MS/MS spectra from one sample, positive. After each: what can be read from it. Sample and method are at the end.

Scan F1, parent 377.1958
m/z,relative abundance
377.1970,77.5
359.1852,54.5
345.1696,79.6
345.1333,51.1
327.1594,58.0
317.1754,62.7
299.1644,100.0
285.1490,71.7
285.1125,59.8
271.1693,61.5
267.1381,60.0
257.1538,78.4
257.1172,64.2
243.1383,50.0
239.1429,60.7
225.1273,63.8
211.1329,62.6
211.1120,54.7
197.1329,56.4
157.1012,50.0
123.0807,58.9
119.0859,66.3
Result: Composition C21H29O6+; not identified further. Confidence 1.00. RT 9.3 min.

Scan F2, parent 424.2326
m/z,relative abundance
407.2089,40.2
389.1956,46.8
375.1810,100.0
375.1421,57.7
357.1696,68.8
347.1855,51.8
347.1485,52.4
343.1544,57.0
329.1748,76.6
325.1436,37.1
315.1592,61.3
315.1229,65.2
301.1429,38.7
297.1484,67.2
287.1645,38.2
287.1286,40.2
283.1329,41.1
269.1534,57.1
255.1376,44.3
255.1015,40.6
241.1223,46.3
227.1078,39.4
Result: C22H34NO7+; most likely C22H30O7 as [M+NH4]+. No structure assigned. Confidence 0.98. RT 9.4 min.

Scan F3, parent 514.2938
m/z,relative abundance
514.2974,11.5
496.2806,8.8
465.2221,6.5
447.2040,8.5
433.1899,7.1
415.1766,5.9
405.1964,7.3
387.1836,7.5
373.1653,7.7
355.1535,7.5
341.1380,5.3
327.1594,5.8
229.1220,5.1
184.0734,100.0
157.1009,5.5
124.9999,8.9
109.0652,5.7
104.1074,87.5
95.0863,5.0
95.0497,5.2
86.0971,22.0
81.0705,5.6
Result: [M+H]+ of LPC 18:5, C26H44NO7P (rule-based lipid annotation). RT 9.4 min.

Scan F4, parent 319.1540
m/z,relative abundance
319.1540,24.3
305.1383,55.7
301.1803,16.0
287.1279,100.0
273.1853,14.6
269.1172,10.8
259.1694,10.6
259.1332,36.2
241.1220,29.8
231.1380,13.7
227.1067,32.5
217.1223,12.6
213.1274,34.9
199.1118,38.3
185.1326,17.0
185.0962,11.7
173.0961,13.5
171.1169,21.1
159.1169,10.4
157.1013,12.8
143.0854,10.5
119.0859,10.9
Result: Composition C18H23O5+; not identified further. Confidence 1.00. RT 9.4 min.

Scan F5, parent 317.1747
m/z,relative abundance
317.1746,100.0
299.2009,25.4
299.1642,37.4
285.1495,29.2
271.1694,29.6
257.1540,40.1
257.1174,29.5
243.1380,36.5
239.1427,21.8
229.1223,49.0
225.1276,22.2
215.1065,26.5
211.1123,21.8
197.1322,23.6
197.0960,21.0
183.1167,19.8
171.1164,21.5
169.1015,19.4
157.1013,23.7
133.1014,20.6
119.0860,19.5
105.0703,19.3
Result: Composition C19H25O4+; not identified further. Confidence 1.00. RT 9.5 min.

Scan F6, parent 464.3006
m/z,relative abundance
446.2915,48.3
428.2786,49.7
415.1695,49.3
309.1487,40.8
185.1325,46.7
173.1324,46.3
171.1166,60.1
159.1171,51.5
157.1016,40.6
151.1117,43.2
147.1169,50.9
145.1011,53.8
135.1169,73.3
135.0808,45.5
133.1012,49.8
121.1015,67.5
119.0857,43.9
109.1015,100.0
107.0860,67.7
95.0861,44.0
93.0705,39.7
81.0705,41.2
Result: Composition C26H42NO6+; not identified further. Confidence 1.00. RT 9.5 min.

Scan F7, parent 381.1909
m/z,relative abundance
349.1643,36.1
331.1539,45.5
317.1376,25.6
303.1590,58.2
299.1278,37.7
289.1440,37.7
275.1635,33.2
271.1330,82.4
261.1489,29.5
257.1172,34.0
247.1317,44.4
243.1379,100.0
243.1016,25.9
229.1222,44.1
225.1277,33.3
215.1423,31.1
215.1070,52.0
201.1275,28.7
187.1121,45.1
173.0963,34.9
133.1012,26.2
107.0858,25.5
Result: C20H29O7+; most likely C20H28O7 as [M+H]+. No structure assigned. Confidence 0.94. RT 9.5 min.

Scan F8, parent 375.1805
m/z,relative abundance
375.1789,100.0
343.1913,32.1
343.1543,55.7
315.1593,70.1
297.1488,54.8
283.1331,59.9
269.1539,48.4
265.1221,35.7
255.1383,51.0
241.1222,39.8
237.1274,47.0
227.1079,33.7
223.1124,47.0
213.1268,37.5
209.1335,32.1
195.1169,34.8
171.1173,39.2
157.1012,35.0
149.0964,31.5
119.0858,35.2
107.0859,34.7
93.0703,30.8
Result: Composition C21H27O6+; not identified further. Confidence 1.00. RT 9.5 min.

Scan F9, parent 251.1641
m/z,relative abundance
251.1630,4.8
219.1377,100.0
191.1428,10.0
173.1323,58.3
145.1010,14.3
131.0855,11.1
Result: Composition C15H23O3+; not identified further. Confidence 1.00. RT 9.6 min.

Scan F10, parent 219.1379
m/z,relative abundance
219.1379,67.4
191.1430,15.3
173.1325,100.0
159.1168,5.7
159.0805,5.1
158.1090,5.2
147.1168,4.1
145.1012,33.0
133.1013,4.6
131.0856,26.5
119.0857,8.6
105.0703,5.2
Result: Composition C14H19O2+; not identified further. Confidence 1.00. RT 9.6 min.

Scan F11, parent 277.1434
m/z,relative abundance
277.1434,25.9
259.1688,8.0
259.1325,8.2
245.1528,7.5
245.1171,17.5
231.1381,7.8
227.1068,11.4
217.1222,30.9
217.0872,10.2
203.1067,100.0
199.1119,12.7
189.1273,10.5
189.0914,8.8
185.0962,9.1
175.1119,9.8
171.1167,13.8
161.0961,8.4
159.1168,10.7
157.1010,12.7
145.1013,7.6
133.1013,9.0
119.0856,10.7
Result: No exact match. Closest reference: 9-(hydroxymethyl)-3,6-dimethyl-3,3a,4,5,9a,9b-hexahydroazuleno[4,5-b]furan-2,7-dione, CC1=C2C(=O)C=C(CO)C2C2OC(=O)C(C)C2CC1 ([M+H]+ 263.1278), shifted by +14.0157 (+CH2). 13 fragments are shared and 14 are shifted. So [M+H]+ of C16H20O4. The formula is firmer than the structure. RT 9.6 min.

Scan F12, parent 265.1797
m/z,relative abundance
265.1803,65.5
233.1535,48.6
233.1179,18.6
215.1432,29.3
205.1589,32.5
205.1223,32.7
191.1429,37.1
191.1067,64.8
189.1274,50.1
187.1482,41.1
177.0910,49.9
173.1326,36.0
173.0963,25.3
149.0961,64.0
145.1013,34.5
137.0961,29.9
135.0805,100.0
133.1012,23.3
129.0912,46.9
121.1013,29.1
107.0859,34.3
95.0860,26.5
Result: Composition C16H25O3+; not identified further. Confidence 1.00. RT 9.6 min.

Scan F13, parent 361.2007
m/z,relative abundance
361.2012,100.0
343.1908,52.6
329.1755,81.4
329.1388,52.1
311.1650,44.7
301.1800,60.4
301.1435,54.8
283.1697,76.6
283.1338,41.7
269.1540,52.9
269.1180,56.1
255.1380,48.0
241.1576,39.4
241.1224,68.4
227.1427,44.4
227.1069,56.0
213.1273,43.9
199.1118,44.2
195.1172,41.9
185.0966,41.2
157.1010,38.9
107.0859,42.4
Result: Composition C21H29O5+; not identified further. Confidence 0.99. RT 9.6 min.

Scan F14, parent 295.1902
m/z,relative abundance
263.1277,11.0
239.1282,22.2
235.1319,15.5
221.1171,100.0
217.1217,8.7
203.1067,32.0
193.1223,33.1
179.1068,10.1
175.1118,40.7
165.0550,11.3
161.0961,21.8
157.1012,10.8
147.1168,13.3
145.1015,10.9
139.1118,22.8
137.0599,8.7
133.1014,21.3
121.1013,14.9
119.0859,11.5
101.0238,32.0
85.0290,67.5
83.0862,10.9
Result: C17H27O4+; most likely C17H26O4 as [M+H]+. No structure assigned. Confidence 0.84. RT 9.6 min.

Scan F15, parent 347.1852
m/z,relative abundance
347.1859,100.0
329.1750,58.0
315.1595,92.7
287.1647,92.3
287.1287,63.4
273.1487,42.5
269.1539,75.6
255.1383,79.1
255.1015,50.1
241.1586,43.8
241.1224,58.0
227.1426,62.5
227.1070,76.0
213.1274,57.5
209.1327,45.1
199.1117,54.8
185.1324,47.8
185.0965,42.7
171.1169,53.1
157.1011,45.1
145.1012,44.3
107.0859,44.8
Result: Composition C20H27O5+; not identified further. Confidence 1.00. RT 9.6 min.

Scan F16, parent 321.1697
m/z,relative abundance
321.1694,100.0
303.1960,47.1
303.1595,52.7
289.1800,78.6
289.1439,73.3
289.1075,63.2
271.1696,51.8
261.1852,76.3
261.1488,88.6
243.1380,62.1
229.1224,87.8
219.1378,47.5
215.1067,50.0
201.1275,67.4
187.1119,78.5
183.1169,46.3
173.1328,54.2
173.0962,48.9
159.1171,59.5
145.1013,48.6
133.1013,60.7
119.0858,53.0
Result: Composition C18H25O5+; not identified further. Confidence 1.00. RT 9.6 min.

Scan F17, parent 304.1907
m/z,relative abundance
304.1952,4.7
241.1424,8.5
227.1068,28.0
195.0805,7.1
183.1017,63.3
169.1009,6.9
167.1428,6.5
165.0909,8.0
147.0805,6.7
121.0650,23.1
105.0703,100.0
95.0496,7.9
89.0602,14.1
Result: Composition C18H26NO3+; not identified further. Confidence 0.97. RT 9.7 min.

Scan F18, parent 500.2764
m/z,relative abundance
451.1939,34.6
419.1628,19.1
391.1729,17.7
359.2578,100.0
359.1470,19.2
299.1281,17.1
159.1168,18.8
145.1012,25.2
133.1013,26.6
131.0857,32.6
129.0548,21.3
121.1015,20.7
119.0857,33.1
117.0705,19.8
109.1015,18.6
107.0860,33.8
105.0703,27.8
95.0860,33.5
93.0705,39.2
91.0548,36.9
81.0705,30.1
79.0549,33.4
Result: lysophosphatidylethanolamine; LPE 20:5; C25H42NO7P; [M+H]+. RT 9.7 min.

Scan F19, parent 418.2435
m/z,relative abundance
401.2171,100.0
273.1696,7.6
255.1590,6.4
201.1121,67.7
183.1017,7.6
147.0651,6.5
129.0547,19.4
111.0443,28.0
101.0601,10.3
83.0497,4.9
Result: Composition C20H36NO8+; not identified further. Confidence 1.00. RT 9.7 min.

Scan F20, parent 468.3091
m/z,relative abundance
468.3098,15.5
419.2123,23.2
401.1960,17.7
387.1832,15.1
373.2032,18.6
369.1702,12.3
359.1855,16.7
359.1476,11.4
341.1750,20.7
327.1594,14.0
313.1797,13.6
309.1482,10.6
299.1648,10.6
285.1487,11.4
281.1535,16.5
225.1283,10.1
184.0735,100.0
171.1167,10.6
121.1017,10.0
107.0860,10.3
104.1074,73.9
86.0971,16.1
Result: Level 3: LPC 14:0 | C22H46NO7P | [M+H]+. RT 9.7 min.

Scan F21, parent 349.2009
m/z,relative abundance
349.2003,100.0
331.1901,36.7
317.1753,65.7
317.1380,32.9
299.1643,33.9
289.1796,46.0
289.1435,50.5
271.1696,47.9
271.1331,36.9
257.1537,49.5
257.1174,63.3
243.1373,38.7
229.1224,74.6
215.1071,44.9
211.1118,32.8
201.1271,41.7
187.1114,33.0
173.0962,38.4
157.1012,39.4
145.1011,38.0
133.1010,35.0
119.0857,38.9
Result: Composition C20H29O5+; not identified further. Confidence 1.00. RT 9.7 min.

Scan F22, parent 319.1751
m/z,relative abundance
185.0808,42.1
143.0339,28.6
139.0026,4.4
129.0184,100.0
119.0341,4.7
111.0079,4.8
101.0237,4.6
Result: C15H27O7+; most likely C15H26O7 as [M+H]+. No structure assigned. Confidence 1.00. RT 9.7 min.
Possible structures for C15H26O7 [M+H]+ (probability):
CCCCOC(=O)CC(O)(CC(=O)OCCCC)C(=O)OC (in silico), p=12%
CCCCOC(=O)CC(O)(CC(=O)OC)C(=O)OCCCC (in silico), p=7%
CCCCOC(CC(=O)OC)(CC(=O)OCCC)C(=O)OC, p=3%
not listed, p=78%

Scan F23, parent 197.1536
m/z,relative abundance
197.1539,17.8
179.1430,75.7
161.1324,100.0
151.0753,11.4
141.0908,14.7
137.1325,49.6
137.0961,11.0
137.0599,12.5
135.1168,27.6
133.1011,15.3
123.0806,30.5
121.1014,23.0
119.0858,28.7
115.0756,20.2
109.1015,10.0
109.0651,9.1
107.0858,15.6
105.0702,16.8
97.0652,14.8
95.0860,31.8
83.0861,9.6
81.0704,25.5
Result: Composition C12H21O2+; not identified further. Confidence 1.00. RT 9.8 min.

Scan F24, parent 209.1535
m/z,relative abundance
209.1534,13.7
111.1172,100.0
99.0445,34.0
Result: Composition C13H21O2+; not identified further. Confidence 1.00. RT 9.8 min.

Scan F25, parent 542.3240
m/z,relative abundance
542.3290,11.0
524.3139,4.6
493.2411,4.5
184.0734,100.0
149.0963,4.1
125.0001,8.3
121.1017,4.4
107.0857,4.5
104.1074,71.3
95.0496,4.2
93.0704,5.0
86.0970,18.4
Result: [M+H]+ of LPC 20:5, C28H48NO7P (rule-based lipid annotation). RT 9.8 min.

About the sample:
Source given for the study: environmental samples
Instrument: Q Exactive
Study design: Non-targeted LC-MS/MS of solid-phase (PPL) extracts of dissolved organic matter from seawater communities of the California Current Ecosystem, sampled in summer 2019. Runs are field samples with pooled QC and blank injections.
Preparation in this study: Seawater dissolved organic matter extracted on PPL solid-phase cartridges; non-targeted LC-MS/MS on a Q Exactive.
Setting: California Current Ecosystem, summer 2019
Extract: PPL solid-phase extraction
Material: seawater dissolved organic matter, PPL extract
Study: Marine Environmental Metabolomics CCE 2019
